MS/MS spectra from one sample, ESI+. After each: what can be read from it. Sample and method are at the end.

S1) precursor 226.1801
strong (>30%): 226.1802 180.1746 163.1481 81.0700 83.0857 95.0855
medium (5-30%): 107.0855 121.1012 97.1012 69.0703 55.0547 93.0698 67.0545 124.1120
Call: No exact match. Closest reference: FA 13:1;O2 ([M+H-H2O]+ 227.1642), shifted by -0.9840 (+HN -O). Ion formula C13H24NO2+. Most simply O replaced by NH (such as acid to amide), position undetermined. Treat the relationship as a lead only. Retention 257 s.
Peaks:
  55.0547 = C4H7+ (loss of C9H17NO2)
  67.0545 = C5H7+ (loss of C8H17NO2)
  69.0703 = C5H9+ (loss of C8H15NO2)
  81.0700 = C6H9+ (loss of C7H15NO2)
  83.0857 = C6H11+ (loss of C7H13NO2)
  93.0698 = C7H9+ (loss of C6H15NO2)
  95.0855 = C7H11+ (loss of C6H13NO2)
  97.1012 = C7H13+ (loss of C6H11NO2)
  107.0855 = C8H11+ (loss of C5H13NO2)
  121.1012 = C9H13+ (loss of C4H11NO2)
  124.1120 = C8H14N+ (loss of C5H10O2)
  163.1481 = C12H19+ (loss of CH5NO2)
  180.1746 = C12H22N+ (loss of CH2O2)
  226.1802 = C13H24NO2+ (precursor)

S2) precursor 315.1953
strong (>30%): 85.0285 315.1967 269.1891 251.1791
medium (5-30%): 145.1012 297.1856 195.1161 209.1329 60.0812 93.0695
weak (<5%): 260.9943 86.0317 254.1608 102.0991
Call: The ion is C20H27O3+. Confidence 1.00. Retention 264 s.
Ranked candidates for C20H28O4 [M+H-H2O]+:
  CC(C)(O)c1ccc2c(c1)C(O)CC1C(C)(C(=O)O)CCCC21C 22%
  CC(C)(O)c1ccc2c(c1)CCC1C(C)(C(=O)O)CCC(O)C21C 3%
  none of these 75%
Peaks:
  85.0285 = C4H5O2+
  93.0695 = C7H9+
  145.1012 = C11H13+ (loss of C9H14O3)
  195.1161 = C15H15+ (loss of C5H12O3)
  209.1329 = C16H17+ (loss of C4H10O3)
  251.1791 = C19H23+ (loss of CH2O2 + H2O)
  269.1891 = C19H25O+ (loss of CH2O2)
  297.1856 = C20H25O2+ (loss of H2O)
  315.1967 = C20H27O3+ (precursor)

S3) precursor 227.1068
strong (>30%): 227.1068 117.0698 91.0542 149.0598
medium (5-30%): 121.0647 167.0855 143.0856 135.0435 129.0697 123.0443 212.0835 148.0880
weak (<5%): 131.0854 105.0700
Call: The ion is C15H15O2+. Confidence 1.00. Retention 265 s.
Peaks:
  91.0542 = C7H7+ (loss of C8H8O2)
  105.0700 = C8H9+ (loss of C7H6O2)
  117.0698 = C9H9+ (loss of C6H6O2)
  121.0647 = C8H9O+ (loss of C7H6O)
  123.0443 = C7H7O2+ (loss of C8H8)
  129.0697 = C10H9+ (loss of C5H6O2)
  131.0854 = C10H11+ (loss of C5H4O2)
  135.0435 = C8H7O2+ (loss of C7H8)
  143.0856 = C11H11+ (loss of C4H4O2)
  148.0880 = C10H12O+•
  149.0598 = C9H9O2+ (loss of C6H6)
  167.0855 = C13H11+ (loss of C2H4O2)
  212.0835 = C14H12O2+•
  227.1068 = C15H15O2+ (precursor)

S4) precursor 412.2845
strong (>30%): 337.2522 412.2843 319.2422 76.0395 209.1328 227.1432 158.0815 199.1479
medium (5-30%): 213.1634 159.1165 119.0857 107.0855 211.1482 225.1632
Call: The ion is C26H38NO3+. Class: Steroids and steroid derivatives. Confidence 0.99. Retention 269 s.
Peaks:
  76.0395 = C2H6NO2+
  107.0855 = C8H11+
  119.0857 = C9H11+
  158.0815 = C7H12NO3+
  159.1165 = C12H15+
  199.1479 = C15H19+
  209.1328 = C16H17+
  211.1482 = C16H19+
  213.1634 = C16H21+ (loss of C10H17NO3)
  225.1632 = C17H21+ (loss of C9H17NO3)
  227.1432 = C16H19O+ (loss of C10H19NO2)
  319.2422 = C24H31+ (loss of C2H7NO3)
  337.2522 = C24H33O+ (loss of C2H5NO2)
  412.2843 = C26H38NO3+ (precursor)

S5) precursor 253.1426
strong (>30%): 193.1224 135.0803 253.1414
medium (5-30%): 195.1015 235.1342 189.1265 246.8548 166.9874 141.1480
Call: Ion C14H21O4+, likely [M+H]+ of C14H20O4; structure open. Confidence 0.94. Retention 271 s.
Peaks:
  135.0803 = C9H11O+ (loss of C5H10O3)
  189.1265 = C13H17O+ (loss of CH2O2 + H2O)
  193.1224 = C12H17O2+ (loss of C2H4O2)
  195.1015 = C11H15O3+ (loss of C3H6O)
  253.1414 = C14H21O4+ (precursor)

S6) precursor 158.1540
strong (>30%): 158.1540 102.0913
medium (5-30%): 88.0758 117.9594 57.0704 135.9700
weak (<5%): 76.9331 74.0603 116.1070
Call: Ion C9H20NO+, likely [M+H]+ of C9H19NO; structure open. Confidence 0.98. Retention 275 s.
Peaks:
  57.0704 = C4H9+ (loss of C5H11NO)
  74.0603 = C3H8NO+ (loss of C6H12)
  88.0758 = C4H10NO+ (loss of C5H10)
  102.0913 = C5H12NO+ (loss of C4H8)
  116.1070 = C6H14NO+ (loss of C3H6)
  158.1540 = C9H20NO+ (precursor)

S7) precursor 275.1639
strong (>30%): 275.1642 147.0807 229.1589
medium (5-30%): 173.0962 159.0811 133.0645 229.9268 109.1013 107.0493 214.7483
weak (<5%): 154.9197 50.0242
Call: The ion is C17H23O3+. Class: Prenol lipids. Confidence 1.00. Retention 276 s.
Peaks:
  107.0493 = C7H7O+ (loss of C10H16O2)
  109.1013 = C8H13+ (loss of C9H10O3)
  133.0645 = C9H9O+ (loss of C8H14O2)
  147.0807 = C10H11O+ (loss of C7H12O2)
  159.0811 = C11H11O+ (loss of C6H12O2)
  173.0962 = C12H13O+ (loss of C5H10O2)
  229.1589 = C16H21O+ (loss of CH2O2)
  275.1642 = C17H23O3+ (precursor)

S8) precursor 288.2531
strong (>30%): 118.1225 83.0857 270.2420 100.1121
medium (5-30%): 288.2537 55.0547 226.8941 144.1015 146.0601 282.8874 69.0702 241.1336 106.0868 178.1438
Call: Ion C16H34NO3+, likely [M+H]+ of C16H33NO3; structure open. Class: Fatty Acyls. Confidence 0.95. Retention 305 s.
Peaks:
  55.0547 = C4H7+
  69.0702 = C5H9+
  83.0857 = C6H11+
  100.1121 = C6H14N+ (loss of C10H20O3)
  106.0868 = C4H12NO2+ (loss of C12H22O)
  118.1225 = C6H16NO+ (loss of C10H18O2)
  144.1015 = C7H14NO2+ (loss of C9H20O)
  178.1438 = C8H20NO3+ (loss of C8H14)
  270.2420 = C16H32NO2+ (loss of H2O)
  288.2537 = C16H34NO3+ (precursor)

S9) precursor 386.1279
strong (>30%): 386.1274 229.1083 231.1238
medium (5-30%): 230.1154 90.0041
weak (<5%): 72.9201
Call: Ion C18H20N5O3S+, likely [M+H]+ of C18H19N5O3S; structure open. Class: Benzene and substituted derivatives. Confidence 0.97. Retention 311 s.
Ranked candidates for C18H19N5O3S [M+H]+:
  Nc1ccc(S(=O)(=O)Nc2nc3ccccc3nc2N2CCOCC2)cc1 11%
  none of these 89%
Peaks:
  229.1083 = C12H13N4O+ (loss of C6H7NO2S)
  230.1154 = C12H14N4O+•
  231.1238 = C12H15N4O+ (loss of C6H5NO2S)
  386.1274 = C18H20N5O3S+ (precursor)

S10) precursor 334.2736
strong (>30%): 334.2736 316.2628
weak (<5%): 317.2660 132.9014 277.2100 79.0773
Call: The ion is C21H36NO2+. Confidence 0.99. Retention 311 s.
Peaks:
  316.2628 = C21H34NO+ (loss of H2O)
  334.2736 = C21H36NO2+ (precursor)

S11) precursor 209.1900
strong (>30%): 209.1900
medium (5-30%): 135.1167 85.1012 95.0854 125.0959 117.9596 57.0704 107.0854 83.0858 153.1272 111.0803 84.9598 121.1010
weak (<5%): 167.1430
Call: The ion is C14H25O+. Confidence 1.00. Retention 320 s.
Peaks:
  57.0704 = C4H9+ (loss of C10H16O)
  83.0858 = C6H11+ (loss of C8H14O)
  85.1012 = C6H13+ (loss of C8H12O)
  95.0854 = C7H11+ (loss of C7H14O)
  107.0854 = C8H11+ (loss of C6H14O)
  111.0803 = C7H11O+ (loss of C7H14)
  121.1010 = C9H13+ (loss of C5H12O)
  125.0959 = C8H13O+ (loss of C6H12)
  135.1167 = C10H15+ (loss of C4H10O)
  153.1272 = C10H17O+ (loss of C4H8)
  167.1430 = C11H19O+ (loss of C3H6)
  209.1900 = C14H25O+ (precursor)

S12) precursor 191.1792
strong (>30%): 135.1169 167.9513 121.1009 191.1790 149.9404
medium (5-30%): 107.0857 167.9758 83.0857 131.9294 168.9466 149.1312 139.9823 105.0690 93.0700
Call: The ion is C14H23+. This ion alone may not settle the call. Confidence 0.98. Retention 321 s.
Peaks:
  83.0857 = C6H11+ (loss of C8H12)
  93.0700 = C7H9+ (loss of C7H14)
  105.0690 = C8H9+ (loss of C6H14)
  107.0857 = C8H11+ (loss of C6H12)
  121.1009 = C9H13+ (loss of C5H10)
  135.1169 = C10H15+ (loss of C4H8)
  191.1790 = C14H23+ (precursor)

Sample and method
Species: Rattus norvegicus
Mass spectrometer: Q Exactive
Preparation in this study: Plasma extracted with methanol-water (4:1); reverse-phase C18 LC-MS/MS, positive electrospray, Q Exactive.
Light cycle: normal light-dark
Method: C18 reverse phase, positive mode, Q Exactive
Treatment: control diet
Material: blood plasma
Time: day 60
Latitude and longitude as deposited: 40.10 N, 102.50 W
Strain: Sprague-Dawley
Extract: methanol-water (4:1)
Data set: ONR Primary - Rat - plasma
Keywords: GNPS, ONR, sleep, metabolomics
